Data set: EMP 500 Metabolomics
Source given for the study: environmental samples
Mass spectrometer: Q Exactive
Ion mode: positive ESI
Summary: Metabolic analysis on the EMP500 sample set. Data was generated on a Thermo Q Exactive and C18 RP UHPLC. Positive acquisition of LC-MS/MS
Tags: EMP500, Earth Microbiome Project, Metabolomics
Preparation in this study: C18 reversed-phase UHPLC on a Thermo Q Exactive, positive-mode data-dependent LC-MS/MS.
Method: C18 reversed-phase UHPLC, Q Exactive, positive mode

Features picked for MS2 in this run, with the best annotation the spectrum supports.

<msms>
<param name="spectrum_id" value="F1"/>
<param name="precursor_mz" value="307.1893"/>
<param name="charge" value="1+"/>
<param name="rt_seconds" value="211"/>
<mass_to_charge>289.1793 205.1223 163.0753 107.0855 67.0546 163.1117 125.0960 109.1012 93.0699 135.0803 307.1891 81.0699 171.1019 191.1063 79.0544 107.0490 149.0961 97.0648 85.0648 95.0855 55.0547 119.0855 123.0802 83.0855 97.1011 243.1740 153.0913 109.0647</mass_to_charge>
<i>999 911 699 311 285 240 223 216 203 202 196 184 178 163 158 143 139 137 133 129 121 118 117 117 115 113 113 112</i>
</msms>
Composition C18H27O4+; not identified further.
Peak assignments: 55.0547 = C4H7+; 67.0546 = C5H7+; 79.0544 = C6H7+; 81.0699 = C6H9+; 83.0855 = C6H11+; 85.0648 = C5H9O+; 93.0699 = C7H9+; 95.0855 = C7H11+; 97.0648 = C6H9O+; 97.1011 = C7H13+; 107.0490 = C7H7O+; 107.0855 = C8H11+; 109.0647 = C7H9O+; 109.1012 = C8H13+; 119.0855 = C9H11+; 123.0802 = C8H11O+; 125.0960 = C8H13O+; 135.0803 = C9H11O+; 149.0961 = C10H13O+; 153.0913 = C9H13O2+; 163.0753 = C10H11O2+; 163.1117 = C11H15O+; 171.1019 = C9H15O3+; 191.1063 = C12H15O2+; 205.1223 = C13H17O2+; 243.1740 = C17H23O+; 289.1793 = C18H25O3+; 307.1891 = C18H27O4+ (precursor)

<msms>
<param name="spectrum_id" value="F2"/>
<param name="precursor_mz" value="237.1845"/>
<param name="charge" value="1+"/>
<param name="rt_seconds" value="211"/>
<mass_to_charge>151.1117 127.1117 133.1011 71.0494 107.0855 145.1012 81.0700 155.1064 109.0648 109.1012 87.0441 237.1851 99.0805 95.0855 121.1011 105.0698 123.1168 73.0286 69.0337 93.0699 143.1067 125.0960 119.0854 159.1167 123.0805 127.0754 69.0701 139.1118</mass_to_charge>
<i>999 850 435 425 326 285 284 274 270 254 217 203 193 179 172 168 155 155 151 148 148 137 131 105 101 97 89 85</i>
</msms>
Composition C15H25O2+; not identified further.
Peak assignments: 69.0337 = C4H5O+; 69.0701 = C5H9+; 71.0494 = C4H7O+; 73.0286 = C3H5O2+; 81.0700 = C6H9+; 87.0441 = C4H7O2+; 93.0699 = C7H9+; 95.0855 = C7H11+; 99.0805 = C6H11O+; 105.0698 = C8H9+; 107.0855 = C8H11+; 109.0648 = C7H9O+; 109.1012 = C8H13+; 119.0854 = C9H11+; 121.1011 = C9H13+; 123.0805 = C8H11O+; 123.1168 = C9H15+; 125.0960 = C8H13O+; 127.0754 = C7H11O2+; 127.1117 = C8H15O+; 133.1011 = C10H13+; 139.1118 = C9H15O+; 143.1067 = C8H15O2+; 151.1117 = C10H15O+; 155.1064 = C9H15O2+; 159.1167 = C12H15+; 237.1851 = C15H25O2+ (precursor)

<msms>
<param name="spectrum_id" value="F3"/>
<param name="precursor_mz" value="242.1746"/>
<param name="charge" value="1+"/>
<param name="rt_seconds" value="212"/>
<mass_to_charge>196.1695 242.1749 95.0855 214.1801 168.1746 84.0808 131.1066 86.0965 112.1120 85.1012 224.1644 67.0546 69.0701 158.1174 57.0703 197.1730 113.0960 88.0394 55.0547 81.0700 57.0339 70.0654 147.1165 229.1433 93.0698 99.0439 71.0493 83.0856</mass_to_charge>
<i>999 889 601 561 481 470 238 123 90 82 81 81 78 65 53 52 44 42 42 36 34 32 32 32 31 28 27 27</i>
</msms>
Composition C13H24NO3+; not identified further.
Peak assignments: 55.0547 = C4H7+; 57.0703 = C4H9+; 67.0546 = C5H7+; 69.0701 = C5H9+; 84.0808 = C5H10N+; 85.1012 = C6H13+; 86.0965 = C5H12N+; 88.0394 = C3H6NO2+; 95.0855 = C7H11+; 112.1120 = C7H14N+; 113.0960 = C7H13O+; 131.1066 = C7H15O2+; 158.1174 = C8H16NO2+; 168.1746 = C11H22N+; 196.1695 = C12H22NO+; 214.1801 = C12H24NO2+; 224.1644 = C13H22NO2+; 242.1749 = C13H24NO3+ (precursor)

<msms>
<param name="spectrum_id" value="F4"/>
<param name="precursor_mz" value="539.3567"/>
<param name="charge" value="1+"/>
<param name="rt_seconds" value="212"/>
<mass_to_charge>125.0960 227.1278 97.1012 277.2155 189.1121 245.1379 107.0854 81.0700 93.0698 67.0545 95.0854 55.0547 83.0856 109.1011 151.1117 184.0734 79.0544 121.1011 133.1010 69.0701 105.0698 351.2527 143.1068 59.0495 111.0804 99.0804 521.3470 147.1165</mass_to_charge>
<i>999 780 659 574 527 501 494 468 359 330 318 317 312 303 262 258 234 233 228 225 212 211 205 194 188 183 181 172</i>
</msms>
Best ion formula, uncertain: C30H51O8+.
Peak assignments: 55.0547 = C4H7+; 59.0495 = C3H7O+; 67.0545 = C5H7+; 69.0701 = C5H9+; 79.0544 = C6H7+; 81.0700 = C6H9+; 83.0856 = C6H11+; 93.0698 = C7H9+; 95.0854 = C7H11+; 97.1012 = C7H13+; 99.0804 = C6H11O+; 105.0698 = C8H9+; 107.0854 = C8H11+; 109.1011 = C8H13+; 111.0804 = C7H11O+; 121.1011 = C9H13+; 125.0960 = C8H13O+; 133.1010 = C10H13+; 143.1068 = C8H15O2+; 147.1165 = C11H15+; 151.1117 = C10H15O+; 184.0734 = C9H12O4+•; 189.1121 = C9H17O4+; 227.1278 = C12H19O4+; 245.1379 = C12H21O5+; 277.2155 = C18H29O2+; 351.2527 = C21H35O4+; 521.3470 = C30H49O7+

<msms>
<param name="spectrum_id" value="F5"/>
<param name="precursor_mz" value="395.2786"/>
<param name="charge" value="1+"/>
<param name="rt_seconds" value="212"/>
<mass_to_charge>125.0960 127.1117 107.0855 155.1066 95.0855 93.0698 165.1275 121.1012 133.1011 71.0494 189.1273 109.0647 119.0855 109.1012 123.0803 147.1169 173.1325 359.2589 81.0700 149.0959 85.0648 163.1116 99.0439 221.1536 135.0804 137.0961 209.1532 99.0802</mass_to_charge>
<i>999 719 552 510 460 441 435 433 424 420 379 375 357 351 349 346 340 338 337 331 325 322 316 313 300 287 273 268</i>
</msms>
Composition C23H39O5+; not identified further.
Peak assignments: 71.0494 = C4H7O+; 81.0700 = C6H9+; 85.0648 = C5H9O+; 93.0698 = C7H9+; 95.0855 = C7H11+; 99.0439 = C5H7O2+; 99.0802 = C6H11O+; 107.0855 = C8H11+; 109.0647 = C7H9O+; 109.1012 = C8H13+; 119.0855 = C9H11+; 121.1012 = C9H13+; 123.0803 = C8H11O+; 125.0960 = C8H13O+; 127.1117 = C8H15O+; 133.1011 = C10H13+; 135.0804 = C9H11O+; 137.0961 = C9H13O+; 147.1169 = C11H15+; 149.0959 = C10H13O+; 155.1066 = C9H15O2+; 163.1116 = C11H15O+; 165.1275 = C11H17O+; 173.1325 = C13H17+; 189.1273 = C13H17O+; 209.1532 = C13H21O2+; 221.1536 = C14H21O2+; 359.2589 = C23H35O3+

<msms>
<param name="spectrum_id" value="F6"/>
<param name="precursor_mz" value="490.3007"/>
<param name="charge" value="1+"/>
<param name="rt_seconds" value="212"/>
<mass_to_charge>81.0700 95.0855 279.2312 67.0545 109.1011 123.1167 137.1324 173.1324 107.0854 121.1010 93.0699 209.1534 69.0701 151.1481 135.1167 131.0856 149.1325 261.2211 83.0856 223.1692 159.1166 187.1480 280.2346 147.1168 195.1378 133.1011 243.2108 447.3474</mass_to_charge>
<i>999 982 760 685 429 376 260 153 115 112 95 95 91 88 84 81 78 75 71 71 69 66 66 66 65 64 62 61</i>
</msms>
Ion C24H44NO9+, likely [M+NH4]+ of C24H40O9; structure open.
Peak assignments: 67.0545 = C5H7+; 69.0701 = C5H9+; 81.0700 = C6H9+; 83.0856 = C6H11+; 93.0699 = C7H9+; 95.0855 = C7H11+; 107.0854 = C8H11+; 109.1011 = C8H13+; 121.1010 = C9H13+; 123.1167 = C9H15+; 131.0856 = C10H11+; 133.1011 = C10H13+; 135.1167 = C10H15+; 137.1324 = C10H17+; 147.1168 = C11H15+; 149.1325 = C11H17+; 151.1481 = C11H19+; 159.1166 = C12H15+; 173.1324 = C13H17+; 187.1480 = C14H19+; 195.1378 = C12H19O2+; 209.1534 = C13H21O2+; 223.1692 = C14H23O2+; 243.2108 = C18H27+; 261.2211 = C18H29O+; 279.2312 = C18H31O2+

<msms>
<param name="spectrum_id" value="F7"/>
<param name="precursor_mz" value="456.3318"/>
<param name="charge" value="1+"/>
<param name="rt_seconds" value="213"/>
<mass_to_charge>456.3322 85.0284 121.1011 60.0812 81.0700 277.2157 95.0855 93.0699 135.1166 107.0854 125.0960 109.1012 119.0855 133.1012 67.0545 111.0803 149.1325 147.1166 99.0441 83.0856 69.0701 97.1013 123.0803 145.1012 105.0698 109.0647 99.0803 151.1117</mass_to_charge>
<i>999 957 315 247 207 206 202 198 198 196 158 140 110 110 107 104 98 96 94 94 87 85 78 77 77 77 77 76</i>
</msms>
Level 3: CAR 18:2;O2 | C25H45NO6 | [M+H]+.
Peak assignments: 60.0812 = C3H10N+; 67.0545 = C5H7+; 69.0701 = C5H9+; 81.0700 = C6H9+; 83.0856 = C6H11+; 85.0284 = C4H5O2+; 93.0699 = C7H9+; 95.0855 = C7H11+; 97.1013 = C7H13+; 99.0441 = C5H7O2+; 99.0803 = C6H11O+; 105.0698 = C8H9+; 107.0854 = C8H11+; 109.0647 = C7H9O+; 109.1012 = C8H13+; 111.0803 = C7H11O+; 119.0855 = C9H11+; 121.1011 = C9H13+; 123.0803 = C8H11O+; 125.0960 = C8H13O+; 133.1012 = C10H13+; 135.1166 = C10H15+; 145.1012 = C11H13+; 147.1166 = C11H15+; 149.1325 = C11H17+; 151.1117 = C10H15O+; 277.2157 = C18H29O2+; 456.3322 = C25H46NO6+ (precursor)

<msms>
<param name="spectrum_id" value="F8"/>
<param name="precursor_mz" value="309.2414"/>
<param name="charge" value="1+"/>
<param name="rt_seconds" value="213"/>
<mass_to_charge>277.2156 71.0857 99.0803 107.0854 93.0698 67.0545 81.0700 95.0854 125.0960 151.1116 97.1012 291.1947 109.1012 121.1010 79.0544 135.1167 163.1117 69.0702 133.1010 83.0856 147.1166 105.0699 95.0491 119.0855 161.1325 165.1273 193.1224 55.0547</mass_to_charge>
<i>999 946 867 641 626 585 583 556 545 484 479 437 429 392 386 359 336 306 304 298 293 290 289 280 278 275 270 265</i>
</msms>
Composition C19H33O3+; not identified further.
Peak assignments: 55.0547 = C4H7+; 67.0545 = C5H7+; 69.0702 = C5H9+; 71.0857 = C5H11+; 79.0544 = C6H7+; 81.0700 = C6H9+; 83.0856 = C6H11+; 93.0698 = C7H9+; 95.0491 = C6H7O+; 95.0854 = C7H11+; 97.1012 = C7H13+; 99.0803 = C6H11O+; 105.0699 = C8H9+; 107.0854 = C8H11+; 109.1012 = C8H13+; 119.0855 = C9H11+; 121.1010 = C9H13+; 125.0960 = C8H13O+; 133.1010 = C10H13+; 135.1167 = C10H15+; 147.1166 = C11H15+; 151.1116 = C10H15O+; 161.1325 = C12H17+; 163.1117 = C11H15O+; 165.1273 = C11H17O+; 193.1224 = C12H17O2+; 277.2156 = C18H29O2+

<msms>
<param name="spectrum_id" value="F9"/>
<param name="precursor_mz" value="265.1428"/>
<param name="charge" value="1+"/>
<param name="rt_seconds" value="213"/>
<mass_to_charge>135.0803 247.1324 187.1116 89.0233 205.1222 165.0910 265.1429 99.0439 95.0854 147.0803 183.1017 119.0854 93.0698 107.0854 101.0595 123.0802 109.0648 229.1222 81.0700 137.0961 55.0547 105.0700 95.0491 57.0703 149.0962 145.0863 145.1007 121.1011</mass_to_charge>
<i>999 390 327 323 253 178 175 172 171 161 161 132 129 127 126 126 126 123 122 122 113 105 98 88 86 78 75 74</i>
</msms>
Composition C15H21O4+; not identified further.
Peak assignments: 55.0547 = C4H7+; 57.0703 = C4H9+; 81.0700 = C6H9+; 89.0233 = C3H5O3+; 93.0698 = C7H9+; 95.0491 = C6H7O+; 95.0854 = C7H11+; 99.0439 = C5H7O2+; 101.0595 = C5H9O2+; 105.0700 = C8H9+; 107.0854 = C8H11+; 109.0648 = C7H9O+; 119.0854 = C9H11+; 121.1011 = C9H13+; 123.0802 = C8H11O+; 135.0803 = C9H11O+; 137.0961 = C9H13O+; 145.0863 = C7H13O3+; 145.1007 = C11H13+; 147.0803 = C10H11O+; 149.0962 = C10H13O+; 165.0910 = C10H13O2+; 183.1017 = C10H15O3+; 187.1116 = C13H15O+; 205.1222 = C13H17O2+; 229.1222 = C15H17O2+; 247.1324 = C15H19O3+; 265.1429 = C15H21O4+ (precursor)

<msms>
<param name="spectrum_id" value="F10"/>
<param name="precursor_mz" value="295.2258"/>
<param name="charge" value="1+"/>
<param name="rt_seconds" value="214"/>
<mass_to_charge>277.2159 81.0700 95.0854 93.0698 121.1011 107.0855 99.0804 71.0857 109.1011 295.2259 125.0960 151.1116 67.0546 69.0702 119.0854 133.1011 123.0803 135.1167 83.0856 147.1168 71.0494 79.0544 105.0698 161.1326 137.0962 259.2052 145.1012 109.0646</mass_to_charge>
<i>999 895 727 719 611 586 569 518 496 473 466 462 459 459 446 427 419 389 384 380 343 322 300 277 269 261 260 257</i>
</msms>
Composition C18H31O3+; not identified further.
Peak assignments: 67.0546 = C5H7+; 69.0702 = C5H9+; 71.0494 = C4H7O+; 71.0857 = C5H11+; 79.0544 = C6H7+; 81.0700 = C6H9+; 83.0856 = C6H11+; 93.0698 = C7H9+; 95.0854 = C7H11+; 99.0804 = C6H11O+; 105.0698 = C8H9+; 107.0855 = C8H11+; 109.0646 = C7H9O+; 109.1011 = C8H13+; 119.0854 = C9H11+; 121.1011 = C9H13+; 123.0803 = C8H11O+; 125.0960 = C8H13O+; 133.1011 = C10H13+; 135.1167 = C10H15+; 137.0962 = C9H13O+; 145.1012 = C11H13+; 147.1168 = C11H15+; 151.1116 = C10H15O+; 161.1326 = C12H17+; 259.2052 = C18H27O+; 277.2159 = C18H29O2+; 295.2259 = C18H31O3+ (precursor)

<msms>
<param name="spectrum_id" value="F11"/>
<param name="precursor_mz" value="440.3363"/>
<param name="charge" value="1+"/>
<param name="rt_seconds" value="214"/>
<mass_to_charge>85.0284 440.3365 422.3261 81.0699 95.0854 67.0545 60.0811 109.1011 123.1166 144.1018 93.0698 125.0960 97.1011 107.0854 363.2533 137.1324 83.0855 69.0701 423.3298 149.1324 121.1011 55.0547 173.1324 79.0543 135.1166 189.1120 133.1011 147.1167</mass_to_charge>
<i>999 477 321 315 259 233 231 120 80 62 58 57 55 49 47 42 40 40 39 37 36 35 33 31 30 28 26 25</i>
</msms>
acylcarnitine; CAR 18:2;O; C25H45NO5; [M+H]+. The places of the oxygens and of any double bond are not determined.
Peak assignments: 60.0811 = C3H10N+; 67.0545 = C5H7+; 81.0699 = C6H9+; 83.0855 = C6H11+; 85.0284 = C4H5O2+; 93.0698 = C7H9+; 95.0854 = C7H11+; 97.1011 = C7H13+; 107.0854 = C8H11+; 109.1011 = C8H13+; 123.1166 = C9H15+; 125.0960 = C8H13O+; 137.1324 = C10H17+; 144.1018 = C7H14NO2+; 363.2533 = C22H35O4+; 422.3261 = C25H44NO4+; 440.3365 = C25H46NO5+ (precursor)

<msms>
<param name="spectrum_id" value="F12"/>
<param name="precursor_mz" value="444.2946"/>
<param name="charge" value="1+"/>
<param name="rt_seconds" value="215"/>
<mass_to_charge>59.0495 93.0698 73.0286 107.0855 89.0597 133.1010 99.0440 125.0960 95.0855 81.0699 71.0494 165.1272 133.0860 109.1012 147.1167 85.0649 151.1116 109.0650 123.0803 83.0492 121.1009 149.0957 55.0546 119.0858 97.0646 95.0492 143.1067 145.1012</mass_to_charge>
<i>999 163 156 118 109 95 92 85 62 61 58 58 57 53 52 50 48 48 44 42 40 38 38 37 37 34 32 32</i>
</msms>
Ion C23H42NO7+, likely [M+NH4]+ of C23H38O7; structure open.
Peak assignments: 59.0495 = C3H7O+; 71.0494 = C4H7O+; 73.0286 = C3H5O2+; 81.0699 = C6H9+; 83.0492 = C5H7O+; 85.0649 = C5H9O+; 89.0597 = C4H9O2+; 93.0698 = C7H9+; 95.0855 = C7H11+; 99.0440 = C5H7O2+; 107.0855 = C8H11+; 109.0650 = C7H9O+; 109.1012 = C8H13+; 121.1009 = C9H13+; 123.0803 = C8H11O+; 125.0960 = C8H13O+; 133.0860 = C6H13O3+; 133.1010 = C10H13+; 147.1167 = C11H15+; 151.1116 = C10H15O+; 165.1272 = C11H17O+

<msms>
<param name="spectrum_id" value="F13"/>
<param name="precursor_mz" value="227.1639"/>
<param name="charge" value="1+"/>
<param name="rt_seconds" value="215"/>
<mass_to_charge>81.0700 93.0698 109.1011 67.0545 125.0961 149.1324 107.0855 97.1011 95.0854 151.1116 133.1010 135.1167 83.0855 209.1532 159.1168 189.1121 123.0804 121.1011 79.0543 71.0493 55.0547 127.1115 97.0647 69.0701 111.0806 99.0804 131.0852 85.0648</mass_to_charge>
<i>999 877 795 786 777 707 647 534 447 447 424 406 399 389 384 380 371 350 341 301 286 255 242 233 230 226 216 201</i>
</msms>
Composition C13H23O3+; not identified further.
Peak assignments: 55.0547 = C4H7+; 67.0545 = C5H7+; 69.0701 = C5H9+; 71.0493 = C4H7O+; 79.0543 = C6H7+; 81.0700 = C6H9+; 83.0855 = C6H11+; 85.0648 = C5H9O+; 93.0698 = C7H9+; 95.0854 = C7H11+; 97.0647 = C6H9O+; 97.1011 = C7H13+; 99.0804 = C6H11O+; 107.0855 = C8H11+; 109.1011 = C8H13+; 111.0806 = C7H11O+; 121.1011 = C9H13+; 123.0804 = C8H11O+; 125.0961 = C8H13O+; 127.1115 = C8H15O+; 131.0852 = C10H11+; 133.1010 = C10H13+; 135.1167 = C10H15+; 149.1324 = C11H17+; 151.1116 = C10H15O+; 159.1168 = C12H15+; 209.1532 = C13H21O2+

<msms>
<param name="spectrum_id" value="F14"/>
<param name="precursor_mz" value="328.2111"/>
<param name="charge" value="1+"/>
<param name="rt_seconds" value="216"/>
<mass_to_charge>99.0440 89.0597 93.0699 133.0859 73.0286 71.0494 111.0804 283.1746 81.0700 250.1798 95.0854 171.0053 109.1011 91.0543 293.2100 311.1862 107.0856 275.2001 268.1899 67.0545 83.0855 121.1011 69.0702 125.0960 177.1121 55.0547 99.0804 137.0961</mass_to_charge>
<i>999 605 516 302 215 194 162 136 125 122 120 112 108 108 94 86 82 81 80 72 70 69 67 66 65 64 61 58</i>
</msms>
Composition C17H30NO5+; not identified further.
Peak assignments: 55.0547 = C4H7+; 67.0545 = C5H7+; 69.0702 = C5H9+; 71.0494 = C4H7O+; 73.0286 = C3H5O2+; 81.0700 = C6H9+; 83.0855 = C6H11+; 91.0543 = C7H7+; 93.0699 = C7H9+; 95.0854 = C7H11+; 99.0440 = C5H7O2+; 99.0804 = C6H11O+; 107.0856 = C8H11+; 109.1011 = C8H13+; 111.0804 = C7H11O+; 121.1011 = C9H13+; 125.0960 = C8H13O+; 137.0961 = C9H13O+; 250.1798 = C15H24NO2+; 268.1899 = C15H26NO3+; 311.1862 = C17H27O5+

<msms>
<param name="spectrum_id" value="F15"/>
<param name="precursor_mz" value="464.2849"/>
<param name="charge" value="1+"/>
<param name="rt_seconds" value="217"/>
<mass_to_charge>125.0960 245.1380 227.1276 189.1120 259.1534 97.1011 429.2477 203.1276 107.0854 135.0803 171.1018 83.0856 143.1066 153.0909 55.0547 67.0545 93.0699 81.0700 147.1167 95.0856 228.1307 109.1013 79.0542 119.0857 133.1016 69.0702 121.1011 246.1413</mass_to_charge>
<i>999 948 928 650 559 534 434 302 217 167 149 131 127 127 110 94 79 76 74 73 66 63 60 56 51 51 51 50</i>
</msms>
Ion C22H42NO9+, likely [M+NH4]+ of C22H38O9; structure open.
Peak assignments: 55.0547 = C4H7+; 67.0545 = C5H7+; 69.0702 = C5H9+; 79.0542 = C6H7+; 81.0700 = C6H9+; 83.0856 = C6H11+; 93.0699 = C7H9+; 95.0856 = C7H11+; 97.1011 = C7H13+; 107.0854 = C8H11+; 109.1013 = C8H13+; 119.0857 = C9H11+; 121.1011 = C9H13+; 125.0960 = C8H13O+; 133.1016 = C10H13+; 135.0803 = C9H11O+; 143.1066 = C8H15O2+; 147.1167 = C11H15+; 153.0909 = C9H13O2+; 171.1018 = C9H15O3+; 189.1120 = C9H17O4+; 203.1276 = C10H19O4+; 227.1276 = C12H19O4+; 245.1380 = C12H21O5+; 259.1534 = C13H23O5+; 429.2477 = C22H37O8+
Ranked candidates for C22H38O9 [M+NH4]+: COC(=O)CCCCCCCC(=O)OCC(O)COC(=O)CCCCCCCC(=O)O (in silico) (0.05); COC(=O)CCCCCCCC(=O)OC(CO)COC(=O)CCCCCCCC(=O)O (in silico) (0.04); COC(=O)CCCCCCCC(=O)OCC(CO)OC(=O)CCCCCCCC(=O)O (in silico) (0.04); none of these (0.87)

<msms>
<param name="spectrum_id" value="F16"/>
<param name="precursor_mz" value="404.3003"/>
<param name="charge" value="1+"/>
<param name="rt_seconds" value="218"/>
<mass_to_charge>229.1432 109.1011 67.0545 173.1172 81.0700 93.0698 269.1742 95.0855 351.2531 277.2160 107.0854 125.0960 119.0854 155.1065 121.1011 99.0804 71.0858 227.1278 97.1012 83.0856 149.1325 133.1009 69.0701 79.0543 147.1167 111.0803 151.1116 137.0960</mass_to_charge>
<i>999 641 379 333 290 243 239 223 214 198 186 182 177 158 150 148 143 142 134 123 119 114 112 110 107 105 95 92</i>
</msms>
Ion C21H42NO6+, likely [M+NH4]+ of C21H38O6; structure open.
Peak assignments: 67.0545 = C5H7+; 69.0701 = C5H9+; 71.0858 = C5H11+; 79.0543 = C6H7+; 81.0700 = C6H9+; 83.0856 = C6H11+; 93.0698 = C7H9+; 95.0855 = C7H11+; 97.1012 = C7H13+; 99.0804 = C6H11O+; 107.0854 = C8H11+; 109.1011 = C8H13+; 111.0803 = C7H11O+; 119.0854 = C9H11+; 121.1011 = C9H13+; 125.0960 = C8H13O+; 133.1009 = C10H13+; 137.0960 = C9H13O+; 147.1167 = C11H15+; 149.1325 = C11H17+; 151.1116 = C10H15O+; 155.1065 = C9H15O2+; 173.1172 = C9H17O3+; 229.1432 = C12H21O4+; 277.2160 = C18H29O2+; 351.2531 = C21H35O4+

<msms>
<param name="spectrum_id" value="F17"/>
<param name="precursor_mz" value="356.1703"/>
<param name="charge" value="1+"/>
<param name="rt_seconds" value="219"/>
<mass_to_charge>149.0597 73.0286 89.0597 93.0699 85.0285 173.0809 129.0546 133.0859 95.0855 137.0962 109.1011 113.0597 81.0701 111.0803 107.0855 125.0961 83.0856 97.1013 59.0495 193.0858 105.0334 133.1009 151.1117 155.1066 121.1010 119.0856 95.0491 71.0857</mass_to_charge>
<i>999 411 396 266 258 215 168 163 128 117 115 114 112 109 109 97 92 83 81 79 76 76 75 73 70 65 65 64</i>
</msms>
Ion C17H26NO7+, likely [M+NH4]+ of C17H22O7; structure open.
Peak assignments: 59.0495 = C3H7O+; 71.0857 = C5H11+; 73.0286 = C3H5O2+; 81.0701 = C6H9+; 83.0856 = C6H11+; 85.0285 = C4H5O2+; 89.0597 = C4H9O2+; 93.0699 = C7H9+; 95.0491 = C6H7O+; 95.0855 = C7H11+; 97.1013 = C7H13+; 105.0334 = C7H5O+; 107.0855 = C8H11+; 109.1011 = C8H13+; 111.0803 = C7H11O+; 113.0597 = C6H9O2+; 119.0856 = C9H11+; 121.1010 = C9H13+; 125.0961 = C8H13O+; 129.0546 = C6H9O3+; 133.0859 = C6H13O3+; 133.1009 = C10H13+; 137.0962 = C9H13O+; 149.0597 = C9H9O2+; 151.1117 = C10H15O+; 155.1066 = C9H15O2+; 173.0809 = C8H13O4+; 193.0858 = C11H13O3+

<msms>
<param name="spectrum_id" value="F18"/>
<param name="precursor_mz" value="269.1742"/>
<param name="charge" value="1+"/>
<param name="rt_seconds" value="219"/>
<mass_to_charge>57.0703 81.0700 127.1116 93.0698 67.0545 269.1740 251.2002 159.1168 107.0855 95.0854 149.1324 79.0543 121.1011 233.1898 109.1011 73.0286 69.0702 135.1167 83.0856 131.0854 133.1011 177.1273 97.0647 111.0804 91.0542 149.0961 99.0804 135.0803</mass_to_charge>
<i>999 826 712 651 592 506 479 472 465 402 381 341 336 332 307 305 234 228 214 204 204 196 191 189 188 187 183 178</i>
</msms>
Composition C15H25O4+; not identified further. Co-elutes with F16, which gives this ion as a fragment: possibly formed in the source.
Peak assignments: 57.0703 = C4H9+; 67.0545 = C5H7+; 69.0702 = C5H9+; 73.0286 = C3H5O2+; 79.0543 = C6H7+; 81.0700 = C6H9+; 83.0856 = C6H11+; 91.0542 = C7H7+; 93.0698 = C7H9+; 95.0854 = C7H11+; 97.0647 = C6H9O+; 99.0804 = C6H11O+; 107.0855 = C8H11+; 109.1011 = C8H13+; 111.0804 = C7H11O+; 121.1011 = C9H13+; 127.1116 = C8H15O+; 131.0854 = C10H11+; 133.1011 = C10H13+; 135.0803 = C9H11O+; 135.1167 = C10H15+; 149.0961 = C10H13O+; 149.1324 = C11H17+; 159.1168 = C12H15+; 177.1273 = C12H17O+; 269.1740 = C15H25O4+ (precursor)

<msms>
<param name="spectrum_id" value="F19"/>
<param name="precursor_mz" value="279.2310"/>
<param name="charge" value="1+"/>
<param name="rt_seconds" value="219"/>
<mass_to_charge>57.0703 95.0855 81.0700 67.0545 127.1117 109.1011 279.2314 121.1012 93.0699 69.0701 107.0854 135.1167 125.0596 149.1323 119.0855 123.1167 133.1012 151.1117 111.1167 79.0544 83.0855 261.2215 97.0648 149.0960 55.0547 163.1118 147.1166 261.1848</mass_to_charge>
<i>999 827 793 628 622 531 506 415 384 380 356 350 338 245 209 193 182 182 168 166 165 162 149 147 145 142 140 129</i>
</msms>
Composition C18H31O2+; not identified further. Class: Fatty Acyls.
Peak assignments: 55.0547 = C4H7+; 57.0703 = C4H9+; 67.0545 = C5H7+; 69.0701 = C5H9+; 79.0544 = C6H7+; 81.0700 = C6H9+; 83.0855 = C6H11+; 93.0699 = C7H9+; 95.0855 = C7H11+; 97.0648 = C6H9O+; 107.0854 = C8H11+; 109.1011 = C8H13+; 111.1167 = C8H15+; 119.0855 = C9H11+; 121.1012 = C9H13+; 123.1167 = C9H15+; 125.0596 = C7H9O2+; 127.1117 = C8H15O+; 133.1012 = C10H13+; 135.1167 = C10H15+; 147.1166 = C11H15+; 149.0960 = C10H13O+; 149.1323 = C11H17+; 151.1117 = C10H15O+; 163.1118 = C11H15O+; 261.2215 = C18H29O+; 279.2314 = C18H31O2+ (precursor)

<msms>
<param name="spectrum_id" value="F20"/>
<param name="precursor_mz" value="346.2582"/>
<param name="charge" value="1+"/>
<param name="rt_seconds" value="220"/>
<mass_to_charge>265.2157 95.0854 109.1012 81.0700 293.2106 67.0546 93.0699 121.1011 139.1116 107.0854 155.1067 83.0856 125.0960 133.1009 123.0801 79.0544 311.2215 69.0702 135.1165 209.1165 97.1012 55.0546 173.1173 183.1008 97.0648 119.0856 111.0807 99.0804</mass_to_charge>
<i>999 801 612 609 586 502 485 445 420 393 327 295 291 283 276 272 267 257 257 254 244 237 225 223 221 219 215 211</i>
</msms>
Ion C18H36NO5+, likely [M+NH4]+ of C18H32O5; structure open.
Peak assignments: 55.0546 = C4H7+; 67.0546 = C5H7+; 69.0702 = C5H9+; 79.0544 = C6H7+; 81.0700 = C6H9+; 83.0856 = C6H11+; 93.0699 = C7H9+; 95.0854 = C7H11+; 97.0648 = C6H9O+; 97.1012 = C7H13+; 99.0804 = C6H11O+; 107.0854 = C8H11+; 109.1012 = C8H13+; 111.0807 = C7H11O+; 119.0856 = C9H11+; 121.1011 = C9H13+; 123.0801 = C8H11O+; 125.0960 = C8H13O+; 133.1009 = C10H13+; 135.1165 = C10H15+; 139.1116 = C9H15O+; 155.1067 = C9H15O2+; 173.1173 = C9H17O3+; 183.1008 = C10H15O3+; 265.2157 = C17H29O2+; 293.2106 = C18H29O3+; 311.2215 = C18H31O4+
